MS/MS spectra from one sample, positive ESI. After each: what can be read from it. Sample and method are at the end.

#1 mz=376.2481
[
81.0699(2.6) (C6H9+)
82.0651(17.2) (C5H8N+)
93.0700(3.6) (C7H9+)
95.0491(3.8) (C6H7O+)
105.0699(4.0) (C8H9+)
107.0858(3.4) (C8H11+)
112.0756(2.8) (C6H10NO+)
119.0857(3.0) (C9H11+)
133.1010(3.8) (C10H13+)
135.0805(3.1) (C9H11O+)
145.1010(4.3) (C11H13+)
154.0861(10.7) (C8H12NO2+)
171.1167(3.1) (C13H15+)
183.1161(3.4) (C14H15+)
225.1266(3.3)
271.1331(5.3)
271.1692(3.4) (C18H23O2+)
289.1425(7.1) (C17H21O4+ (loss of C5H13N))
299.1299(2.9)
299.1634(3.0) (C19H23O3+ (loss of C3H11NO))
312.1645(2.7)
317.1395(7.1)
317.1746(4.3) (C19H25O4+ (loss of C3H9N))
335.1480(15.2)
335.1859(5.5)
358.1658(6.6)
358.2386(7.1)
376.2481(100.0) (C22H34NO4+ precursor)
]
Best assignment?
Composition C22H34NO4+; not identified further. (p = 0.93). RT = 5.7 min

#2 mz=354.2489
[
79.0544(4.8) (C6H7+)
81.0699(7.3) (C6H9+)
83.0857(8.3) (C6H11+)
89.0597(23.8) (C4H9O2+)
97.1012(28.7) (C7H13+)
99.0439(8.1) (C5H7O2+)
107.0855(9.9) (C8H11+)
125.0960(57.2) (C8H13O+)
131.0701(4.5) (C6H11O3+)
133.0860(7.9) (C6H13O3+)
143.1067(12.6) (C8H15O2+)
159.1168(4.2) (C12H15+)
169.1223(100.0) (C10H17O2+)
185.1324(3.3)
187.1328(20.9) (C10H19O3+)
231.1374(3.6)
231.1585(27.3)
255.1381(3.5)
259.1328(3.9)
273.1488(7.5)
291.1589(9.1)
301.1434(10.8)
301.1799(3.6)
319.1557(21.4)
319.2122(66.9) (C16H31O6+ (loss of H2O + NH3))
336.1845(3.8)
337.1645(20.1)
337.2249(9.9)
]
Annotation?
Likely formula C16H32O7 ([M+NH4]+, ion C16H36NO7+). (p = 0.97). RT = 5.9 min

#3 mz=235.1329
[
93.0704(2.8)
95.0854(8.2) (C7H11+)
105.0697(4.7) (C8H9+)
107.0855(3.6)
109.0646(4.8) (C7H9O+)
109.1011(6.6) (C8H13+)
119.0854(8.1) (C9H11+)
133.1007(4.7) (C10H13+)
137.0959(4.0)
142.0773(3.3)
145.1013(4.9) (C11H13+ (loss of C3H6O3))
147.0802(3.2)
147.1166(22.0) (C11H15+ (loss of C3H4O3))
151.0753(4.0) (C9H11O2+ (loss of C5H8O))
154.1228(3.5)
157.1011(26.1) (C12H13+ (loss of C2H6O3))
161.0959(2.6)
161.1326(2.9)
171.1167(4.7) (C13H15+ (loss of CH2O2 + H2O))
173.0957(6.2) (C12H13O+ (loss of C2H6O2))
175.1116(100.0) (C12H15O+ (loss of C2H4O2))
186.1486(12.3)
189.0903(3.3)
189.1272(9.6) (C13H17O+ (loss of CH2O2))
193.1221(9.3) (C12H17O2+ (loss of C2H2O))
207.1016(5.7) (C12H15O3+ (loss of C2H4))
217.1211(12.2)
235.1313(36.8) (C14H19O3+ precursor)
]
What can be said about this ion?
Composition C14H19O3+; not identified further. (p = 0.99). RT = 5.8 min

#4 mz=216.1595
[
79.0543(1.8) (C6H7+)
81.0700(3.2) (C6H9+)
83.0856(1.8) (C6H11+)
86.0601(1.0)
93.0699(4.0) (C7H9+)
95.0855(3.3) (C7H11+)
97.0648(4.7) (C6H9O+)
100.0756(1.9) (C5H10NO+)
104.0705(5.1)
107.0855(5.3) (C8H11+)
109.1013(1.9) (C8H13+)
111.0806(1.8) (C7H11O+)
111.1169(2.8) (C8H15+)
114.0913(2.3)
121.1011(2.2)
135.1167(22.4) (C10H15+ (loss of CH7NO3))
145.1010(2.0)
152.1433(20.0) (C10H18N+ (loss of CH2O2 + H2O))
153.1274(13.4) (C10H17O+ (loss of CH5NO2))
163.1117(4.0) (C11H15O+ (loss of 2 H2O + NH3))
170.1539(8.0) (C10H20NO+ (loss of CH2O2))
180.1383(7.2) (C11H18NO+ (loss of 2 H2O))
181.1223(2.3) (C11H17O2+ (loss of H2O + NH3))
198.1487(100.0) (C11H20NO2+ (loss of H2O))
199.1329(2.6) (C11H19O3+ (loss of NH3))
]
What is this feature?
Level 3: related to the [M+H]+ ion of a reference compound, CCCC(C)CC(CN)CC(=O)O, with +CO (+27.9949 Da). 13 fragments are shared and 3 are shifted. Likely C11H21NO3, observed as [M+H]+. The link is tentative. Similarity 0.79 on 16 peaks. RT = 5.8 min

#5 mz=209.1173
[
81.0699(5.8) (C6H9+)
84.9598(32.7)
93.0700(9.9) (C7H9+)
102.9703(6.8)
107.0855(11.7) (C8H11+)
109.0649(6.5) (C7H9O+)
109.1013(5.9) (C8H13+)
119.0858(6.3) (C9H11+ (loss of C3H6O3))
121.1012(11.9) (C9H13+ (loss of C3H4O3))
123.1167(7.7) (C9H15+ (loss of C3H2O3))
125.9860(7.4)
131.0855(6.5) (C10H11+ (loss of C2H6O3))
133.1012(9.6) (C10H13+ (loss of C2H4O3))
135.0804(7.6) (C9H11O+ (loss of C3H6O2))
143.9969(9.5)
145.0005(7.2)
145.1014(9.2) (C11H13+ (loss of CH2O2 + H2O))
147.0553(7.8)
149.0961(36.4) (C10H13O+ (loss of C2H4O2))
163.1117(38.5) (C11H15O+ (loss of CH2O2))
165.1271(9.1) (C11H17O+ (loss of CO2))
167.1067(29.3) (C10H15O2+ (loss of C2H2O))
168.1385(16.8)
173.1326(8.1)
181.1222(10.8) (C11H17O2+ (loss of CO))
191.1066(19.2) (C12H15O2+ (loss of H2O))
191.1426(11.3)
209.1170(100.0) (C12H17O3+ precursor)
]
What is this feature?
Composition C12H17O3+; not identified further. (p = 1.00). RT = 5.9 min

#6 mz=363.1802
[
95.0854(13.8) (C7H11+)
105.0700(14.1) (C8H9+)
107.0854(14.0) (C8H11+)
119.0854(16.4) (C9H11+)
133.1011(13.6) (C10H13+)
135.0805(15.9) (C9H11O+)
145.1013(14.7) (C11H13+)
147.0802(14.7) (C10H11O+)
157.1010(17.8) (C12H13+)
171.1172(15.5) (C13H15+)
187.1115(14.1) (C13H15O+)
189.0908(17.0) (C12H13O2+)
211.1479(14.7) (C16H19+)
239.1443(14.6)
257.1534(16.4) (C17H21O2+)
267.1382(13.5) (C18H19O2+ (loss of C2H8O4))
271.1673(18.7)
281.1536(28.9) (C19H21O2+ (loss of CH6O4))
285.1487(19.7) (C18H21O3+ (loss of C2H6O3))
299.1641(39.1) (C19H23O3+ (loss of CH2O2 + H2O))
303.1595(15.4) (C18H23O4+ (loss of C2H4O2))
309.1487(19.2) (C20H21O3+ (loss of 3 H2O))
317.1752(23.1) (C19H25O4+ (loss of CH2O2))
322.1676(14.0)
327.1589(52.7) (C20H23O4+ (loss of 2 H2O))
345.1325(19.6)
345.1696(76.3) (C20H25O5+ (loss of H2O))
363.1789(100.0) (C20H27O6+ precursor)
]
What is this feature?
Likely formula C20H26O6 ([M+H]+, ion C20H27O6+). (p = 0.84). RT = 5.8 min

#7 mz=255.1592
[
81.0701(4.5) (C6H9+)
93.0700(7.9) (C7H9+)
95.0856(5.1) (C7H11+)
107.0855(10.0) (C8H11+)
109.0648(4.6) (C7H9O+)
109.1011(4.9) (C8H13+)
111.0440(5.5) (C6H7O2+)
119.0856(5.7) (C9H11+)
121.1011(6.7) (C9H13+)
123.0803(6.7) (C8H11O+)
131.0852(6.6) (C10H11+)
133.1013(6.4) (C10H13+)
135.1166(5.5) (C10H15+)
137.0962(4.0) (C9H13O+)
145.1011(6.9) (C11H13+)
149.0962(7.0) (C10H13O+)
153.0911(7.3) (C9H13O2+)
159.1168(8.6) (C12H15+ (loss of C2H8O4))
163.1118(4.8) (C11H15O+ (loss of C3H8O3))
173.1325(24.9) (C13H17+ (loss of CH6O4))
177.1273(39.0) (C12H17O+ (loss of C2H6O3))
191.1069(4.6) (C12H15O2+ (loss of C2H8O2))
191.1430(49.9) (C13H19O+ (loss of CH2O2 + H2O))
201.1272(4.6) (C14H17O+ (loss of 3 H2O))
219.1381(60.8) (C14H19O2+ (loss of 2 H2O))
237.1146(4.4)
237.1485(100.0) (C14H21O3+ (loss of H2O))
255.1564(5.3) (C14H23O4+ precursor)
]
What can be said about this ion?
Likely formula C14H22O4 ([M+H]+, ion C14H23O4+). (p = 0.95). RT = 5.9 min

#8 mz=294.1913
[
81.0700(1.2)
83.0854(1.3)
93.0697(1.1)
97.1012(6.3) (C7H13+)
107.0856(3.1)
109.1012(1.0)
125.0962(9.7) (C8H13O+)
135.0805(1.3)
161.0957(3.0)
165.0551(1.8)
171.1014(1.5)
175.1117(1.3)
179.1061(1.2)
189.1123(7.4) (C9H17O4+)
189.1275(1.0)
203.1062(3.6)
215.1278(74.4) (C11H19O4+ (loss of C2H9NO2))
217.1221(1.5)
221.1172(10.3)
231.1017(3.2)
235.1325(1.5)
248.1653(1.4)
253.1428(1.1)
259.1541(100.0) (C13H23O5+ (loss of H2O + NH3))
276.1268(1.7)
276.1620(3.4)
277.1392(1.7)
]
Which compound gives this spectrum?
Likely formula C13H24O6 ([M+NH4]+, ion C13H28NO6+). (p = 0.98). RT = 5.8 min.
Ranked candidates for C13H24O6 [M+NH4]+: bis(2-hydroxyethyl) nonanedioate, O=C(CCCCCCCC(=O)OCCO)OCCO (0.43) | 9-[2-(2-hydroxyethoxy)ethoxy]-9-oxononanoic acid, O=C(O)CCCCCCCC(=O)OCCOCCO (0.18) | bis(2-hydroxyethyl) 2,2-di(propan-2-yl)propanedioate, CC(C)C(C(=O)OCCO)(C(=O)OCCO)C(C)C (0.07) | none of these (0.32)

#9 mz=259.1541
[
79.0545(3.9) (C6H7+)
81.0701(4.1) (C6H9+)
83.0856(5.3) (C6H11+)
93.0700(5.0) (C7H9+)
97.1012(19.1) (C7H13+)
99.0440(5.5) (C5H7O2+)
107.0854(8.7) (C8H11+)
109.1008(3.9) (C8H13+)
111.0797(1.9)
121.1010(3.0)
125.0960(17.2) (C8H13O+)
130.0646(2.3)
135.0802(4.7) (C9H11O+)
145.1005(2.2)
153.0901(2.3)
157.0754(2.2)
158.0600(2.9)
171.1165(1.9)
175.0867(4.8)
189.1127(2.9)
197.1171(7.6) (C11H17O3+ (loss of C2H6O2))
198.1489(4.0)
215.1279(85.4) (C11H19O4+ (loss of C2H4O))
241.0970(2.3)
241.1240(2.1)
241.1428(1.9)
242.1180(3.5)
259.1541(100.0) (C13H23O5+ precursor)
]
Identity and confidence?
Composition C13H23O5+; not identified further. (p = 0.91) Possibly an in-source product of scan 8. RT = 5.8 min

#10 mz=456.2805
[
83.0856(4.9) (C6H11+)
89.0597(4.9) (C4H9O2+)
99.0440(1.6)
111.0804(2.6)
133.0858(2.7)
157.0862(1.7)
175.0967(1.5)
183.1017(4.2) (C10H15O3+)
201.1120(100.0) (C10H17O4+)
245.1383(13.4) (C12H21O5+)
289.1645(10.2)
333.1909(4.9)
377.2171(1.6)
421.2429(11.9) (C20H37O9+ (loss of H2O + NH3))
439.2541(1.5)
456.2868(1.1)
]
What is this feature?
Likely formula C20H38O10 ([M+NH4]+, ion C20H42NO10+). (p = 0.99). RT = 5.8 min.
Ranked candidates for C20H38O10 [M+NH4]+: O=C(O)CCCCCCC(=O)OCCOCCOCCOCCOCCOCCO (in silico) (0.18) | none of these (0.82)

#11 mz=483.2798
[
81.0700(1.9)
83.0856(7.8) (C6H11+)
89.0597(8.1) (C4H9O2+)
95.0492(2.6)
95.0858(1.6)
97.0648(2.0)
99.0441(3.1)
105.0700(1.5)
107.0856(1.9)
109.1012(1.4)
111.0806(4.0) (C7H11O+)
119.0858(1.7)
121.0646(2.2)
123.0805(1.9)
133.0858(4.6) (C6H13O3+)
135.0803(2.0)
139.0754(2.2)
145.1009(1.5)
157.0859(2.6)
159.1169(1.7)
175.0967(2.0)
183.1015(6.5) (C10H15O3+)
201.1120(100.0) (C10H17O4+)
215.1070(1.4)
245.1383(15.7) (C12H21O5+)
289.1643(11.3) (C14H25O6+)
333.1904(3.5)
465.2689(2.0)
]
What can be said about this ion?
Likely formula C22H42O11 ([M+H]+, ion C22H43O11+). (p = 0.93). RT = 6.0 min

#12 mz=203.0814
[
148.0339(1.9)
157.0761(9.5) (C10H9N2+ (loss of CH2O2))
157.1012(1.2)
159.0917(27.6) (C10H11N2+ (loss of CO2))
161.0961(1.4)
175.0866(100.0) (C10H11N2O+ (loss of CO))
203.0815(46.9) (C11H11N2O2+ precursor)
]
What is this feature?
Likely formula C11H10N2O2 ([M+H]+, ion C11H11N2O2+). (p = 0.97). RT = 5.8 min.
Ranked candidates for C11H10N2O2 [M+H]+: 6,7-dimethylquinoxaline-2-carboxylic acid, Cc1cc2ncc(C(=O)O)nc2cc1C (0.29) | none of these (0.71)

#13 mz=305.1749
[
93.0699(6.9) (C7H9+)
107.0855(9.0) (C8H11+)
109.0649(11.3) (C7H9O+)
119.0858(7.4) (C9H11+)
145.1011(8.2) (C11H13+)
157.1014(6.9) (C12H13+)
159.1170(7.2) (C12H15+)
161.0957(7.7) (C11H13O+)
171.1173(8.7) (C13H15+)
173.1333(6.8) (C13H17+)
175.1119(7.8) (C12H15O+)
185.1325(8.6) (C14H17+)
187.1115(7.3) (C13H15O+)
199.1479(8.6) (C15H19+)
201.1263(7.3)
203.1058(8.1) (C13H15O2+)
225.1273(10.7) (C16H17O+ (loss of C2H8O3))
227.1430(16.2) (C16H19O+ (loss of C2H6O3))
229.1216(7.4) (C15H17O2+ (loss of C3H8O2))
241.1584(7.7) (C17H21O+ (loss of CH2O2 + H2O))
245.1538(13.4) (C16H21O2+ (loss of C2H4O2))
247.1323(7.5) (C15H19O3+ (loss of C3H6O))
259.1694(10.4) (C17H23O2+ (loss of CH2O2))
264.1588(15.0)
269.1536(13.4) (C18H21O2+ (loss of 2 H2O))
287.1295(10.5)
287.1643(41.3) (C18H23O3+ (loss of H2O))
305.1748(100.0) (C18H25O4+ precursor)
]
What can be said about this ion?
Composition C18H25O4+; not identified further. (p = 1.00). RT = 5.8 min

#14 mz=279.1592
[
105.0699(8.4) (C8H9+)
107.0852(11.1) (C8H11+)
109.0649(11.3) (C7H9O+)
113.0597(10.1) (C6H9O2+)
119.0860(9.2) (C9H11+)
121.1011(9.3) (C9H13+)
133.1009(11.9) (C10H13+)
135.0806(9.0) (C9H11O+)
137.0595(13.1) (C8H9O2+)
145.1014(9.8) (C11H13+)
149.0233(100.0) (C8H5O3+)
155.1067(25.0) (C9H15O2+)
159.1166(13.5) (C12H15+)
173.1326(14.0) (C13H17+)
175.1116(16.4) (C12H15O+)
177.0913(17.4) (C11H13O2+)
187.1118(9.0) (C13H15O+ (loss of C3H8O3))
201.1279(14.5) (C14H17O+ (loss of C2H6O3))
215.1075(9.1)
215.1428(15.5) (C15H19O+ (loss of CH2O2 + H2O))
219.1377(15.1) (C14H19O2+ (loss of C2H4O2))
221.1165(9.0) (C13H17O3+ (loss of C3H6O))
233.1163(9.9) (C14H17O3+ (loss of C2H6O))
233.1534(17.9) (C15H21O2+ (loss of CH2O2))
243.1377(17.5) (C16H19O2+ (loss of 2 H2O))
261.1123(16.7)
261.1486(43.6) (C16H21O3+ (loss of H2O))
279.1587(75.2) (C16H23O4+ precursor)
]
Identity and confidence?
Composition C16H23O4+; not identified further. (p = 1.00). RT = 5.8 min

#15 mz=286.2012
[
81.0701(2.3)
83.0857(2.7)
85.0285(100.0) (C4H5O2+)
95.0857(2.7)
97.1013(3.3)
105.0699(2.3)
107.0854(11.7) (C8H11+)
109.1016(2.6)
121.1015(3.4)
125.0960(18.1) (C8H13O+)
144.1023(3.6)
159.1168(2.6)
163.1120(3.3)
165.0916(3.0)
177.1276(3.1)
181.1220(7.0) (C11H17O2+)
191.1070(2.4)
193.0866(3.1)
205.1222(8.9) (C13H17O2+ (loss of C2H11NO2))
223.1327(23.0) (C13H19O3+ (loss of C2H9NO))
227.1276(15.6) (C12H19O4+ (loss of C3H9N))
233.1542(3.2)
245.1148(12.6)
251.1274(9.9)
251.1650(3.2)
269.1396(5.1)
269.1750(2.5)
286.2028(54.8) (C15H28NO4+ precursor)
]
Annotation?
acylcarnitine; CAR 8:1; C15H27NO4; [M+H]+. RT = 5.7 min

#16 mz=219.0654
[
81.0701(2.5)
91.0543(4.1) (C7H7+)
95.0857(2.4)
105.0699(2.1)
115.0541(4.0)
116.0619(2.4)
117.0697(1.9)
119.0491(2.0)
131.0491(2.6)
131.0856(3.3)
143.0492(10.7) (C10H7O+ (loss of C2H4O3))
145.0647(3.4)
145.1007(2.7)
157.1010(2.1)
159.0442(6.2) (C10H7O2+ (loss of C2H4O2))
159.0801(2.9)
159.1168(7.7)
160.0519(28.1) (C10H8O2+•)
173.0595(1.9)
173.0955(2.6)
173.1323(3.0)
175.0753(100.0) (C11H11O2+ (loss of CO2))
177.0908(1.9)
187.0388(17.6) (C11H7O3+ (loss of CH4O))
201.1032(2.4)
201.1262(3.8)
205.0496(12.1) (C11H9O4+ (loss of CH2))
219.0652(20.7) (C12H11O4+ precursor)
]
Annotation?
Composition C12H11O4+; not identified further. (p = 1.00). RT = 5.9 min

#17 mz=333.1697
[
81.0700(53.6) (C6H9+)
83.0856(40.1) (C6H11+)
93.0698(34.1) (C7H9+)
95.0854(84.0) (C7H11+)
97.1012(51.6) (C7H13+)
105.0699(52.6) (C8H9+)
107.0855(29.9) (C8H11+)
109.0649(19.6) (C7H9O+)
109.1011(60.6) (C8H13+)
119.0164(21.0)
119.0855(58.3) (C9H11+)
121.1011(23.2) (C9H13+)
123.1167(27.4) (C9H15+)
131.0160(22.2)
133.1011(34.1) (C10H13+)
145.1024(25.5)
147.0803(22.2) (C10H11O+)
147.1167(23.6) (C11H15+)
157.1011(20.8) (C12H13+)
161.0961(21.6) (C11H13O+)
165.0907(34.7) (C10H13O2+)
189.1635(60.0) (C14H21+)
269.1530(29.6) (C18H21O2+ (loss of CH2O2 + H2O))
287.1640(27.6) (C18H23O3+ (loss of CH2O2))
297.1482(39.5) (C19H21O3+ (loss of 2 H2O))
315.1588(58.6) (C19H23O4+ (loss of H2O))
315.1968(28.1)
333.1695(100.0) (C19H25O5+ precursor)
]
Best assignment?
Composition C19H25O5+; not identified further. (p = 0.99). RT = 5.9 min

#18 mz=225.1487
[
81.0700(4.2) (C6H9+)
83.0493(2.2)
85.0285(83.2) (C4H5O2+)
95.0854(3.7)
99.0440(2.6)
105.0700(1.9)
107.0855(9.8) (C8H11+)
109.0647(5.5) (C7H9O+)
109.1011(3.9)
119.0855(2.6)
121.1011(9.0) (C9H13+)
123.0805(4.9) (C8H11O+)
123.1167(55.9) (C9H15+)
125.0960(6.3) (C8H13O+)
139.1116(3.7)
141.0909(11.8) (C8H13O2+ (loss of C5H8O))
147.1168(3.4)
149.0961(11.5) (C10H13O+ (loss of C3H8O2))
151.0753(9.2) (C9H11O2+ (loss of C4H10O))
161.1325(3.0)
165.1273(4.1) (C11H17O+ (loss of C2H4O2))
167.1066(6.0) (C10H15O2+ (loss of C3H6O))
169.0860(3.7)
179.1066(2.1)
183.1380(2.0)
189.1274(5.7) (C13H17O+ (loss of 2 H2O))
207.1379(100.0) (C13H19O2+ (loss of H2O))
225.1484(32.4) (C13H21O3+ precursor)
]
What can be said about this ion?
Likely formula C13H20O3 ([M+H]+, ion C13H21O3+). (p = 0.96). RT = 5.9 min

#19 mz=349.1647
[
85.0649(36.4) (C5H9O+)
93.0696(19.6) (C7H9+)
107.0855(25.0) (C8H11+)
109.0650(25.7) (C7H9O+)
121.0645(19.4) (C8H9O+)
133.1010(20.6) (C10H13+)
157.1014(24.5) (C12H13+)
159.0809(22.6) (C11H11O+)
159.1168(30.3) (C12H15+)
169.1016(19.5) (C13H13+)
171.1167(20.6) (C13H15+)
173.0963(23.6) (C12H13O+)
183.1172(24.4) (C14H15+)
187.1120(21.1) (C13H15O+)
229.1230(21.0) (C15H17O2+)
239.1443(22.7)
243.1384(26.5) (C16H19O2+)
257.1539(32.5) (C17H21O2+ (loss of C2H4O4))
267.1393(28.6)
271.1333(22.9) (C17H19O3+ (loss of C2H6O3))
285.1490(57.5) (C18H21O3+ (loss of CH2O2 + H2O))
285.1855(20.8)
303.1596(33.5) (C18H23O4+ (loss of CH2O2))
313.1437(56.1) (C19H21O4+ (loss of 2 H2O))
313.1802(46.6)
331.1544(96.1) (C19H23O5+ (loss of H2O))
331.1915(53.1)
349.1653(100.0) (C19H25O6+ precursor)
]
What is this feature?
Likely formula C19H24O6 ([M+H]+, ion C19H25O6+). (p = 0.85). RT = 5.8 min

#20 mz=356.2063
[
107.0857(7.3) (C8H11+)
121.0651(6.0) (C8H9O+)
123.0445(6.9) (C7H7O2+)
133.1014(5.6) (C10H13+)
149.0594(7.6) (C9H9O2+)
151.0751(10.1) (C9H11O2+)
177.0544(9.7) (C10H9O3+)
191.1069(9.4) (C12H15O2+)
217.1223(8.7)
219.1015(22.7)
235.1331(20.4) (C14H19O3+)
243.1391(6.1)
251.1270(15.0) (C14H19O4+)
257.1543(7.1) (C17H21O2+ (loss of CH9NO4))
261.1486(41.9) (C16H21O3+ (loss of C2H9NO3))
275.1293(6.5)
275.1658(8.8)
277.1433(100.0) (C16H21O4+ (loss of C2H9NO2))
279.1242(11.7)
285.1502(6.5)
293.1391(8.2) (C16H21O5+ (loss of C2H9NO))
303.1589(63.7) (C18H23O4+ (loss of 2 H2O + NH3))
315.1216(7.4)
315.1593(8.3)
321.1339(7.8)
321.1694(86.7) (C18H25O5+ (loss of H2O + NH3))
339.1449(8.3)
339.1822(12.3)
]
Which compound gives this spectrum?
Likely formula C18H26O6 ([M+NH4]+, ion C18H30NO6+). (p = 0.91). RT = 5.8 min

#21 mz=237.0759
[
91.0541(3.3)
95.0855(2.7)
105.0697(3.0)
107.0854(4.0)
131.0853(2.6)
133.1011(3.7)
135.0803(3.0)
143.0491(7.0) (C10H7O+ (loss of C2H6O4))
145.1009(3.1)
159.0443(3.3)
159.1170(3.7)
160.0519(14.6) (C10H8O2+•)
161.0597(27.1) (C10H9O2+ (loss of C2H4O3))
161.0961(2.6)
172.9775(4.5)
173.1324(4.3)
175.0753(100.0) (C11H11O2+ (loss of CH2O3))
177.0910(3.6)
177.1272(4.1)
187.0389(12.3) (C11H7O3+ (loss of CH6O2))
191.1067(2.9)
191.1428(3.6)
192.1378(7.2)
201.1277(3.2)
205.0491(7.2) (C11H9O4+ (loss of CH4O))
219.0652(79.9) (C12H11O4+ (loss of H2O))
219.1011(3.3)
219.1375(10.2)
]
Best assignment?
Likely formula C12H12O5 ([M+H]+, ion C12H13O5+). (p = 0.87). RT = 5.9 min

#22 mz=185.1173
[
81.0700(5.8) (C6H9+)
83.0494(3.3)
83.0855(2.6)
84.9598(16.7)
87.0077(2.4)
93.0699(4.8) (C7H9+ (loss of C3H8O3))
95.0855(3.3)
97.0648(5.1) (C6H9O+ (loss of C4H8O2))
97.1012(24.9) (C7H13+ (loss of C3H4O3))
101.0598(3.0)
102.9704(3.6)
107.0855(14.6) (C8H11+ (loss of C2H6O3))
109.0649(5.9) (C7H9O+ (loss of C3H8O2))
111.0804(2.2)
111.1167(5.3) (C8H15+ (loss of C2H2O3))
121.1011(31.2) (C9H13+ (loss of CH2O2 + H2O))
123.1168(3.1)
125.0598(2.1)
125.0961(100.0) (C8H13O+ (loss of C2H4O2))
125.9862(3.0)
127.0752(5.4) (C7H11O2+ (loss of C3H6O))
139.1116(26.2) (C9H15O+ (loss of CH2O2))
143.1069(2.9)
143.9967(6.6)
144.1384(5.9)
149.0960(10.6) (C10H13O+ (loss of 2 H2O))
167.1066(25.8) (C10H15O2+ (loss of H2O))
185.1172(72.6) (C10H17O3+ precursor)
]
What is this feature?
Composition C10H17O3+; not identified further. (p = 1.00). RT = 6.0 min

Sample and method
Source given for the study: environmental samples
MS platform: Q Exactive
Preparation in this study: PPL solid-phase extraction of seawater DOM acidified to different pH; non-targeted LC-MS/MS on Q Exactive.
Sample metadata: setting: coastal pier, seawater; extract: PPL solid-phase extraction at pH 4; treatment: sample pH 4 before extraction; material: seawater dissolved organic matter
Title: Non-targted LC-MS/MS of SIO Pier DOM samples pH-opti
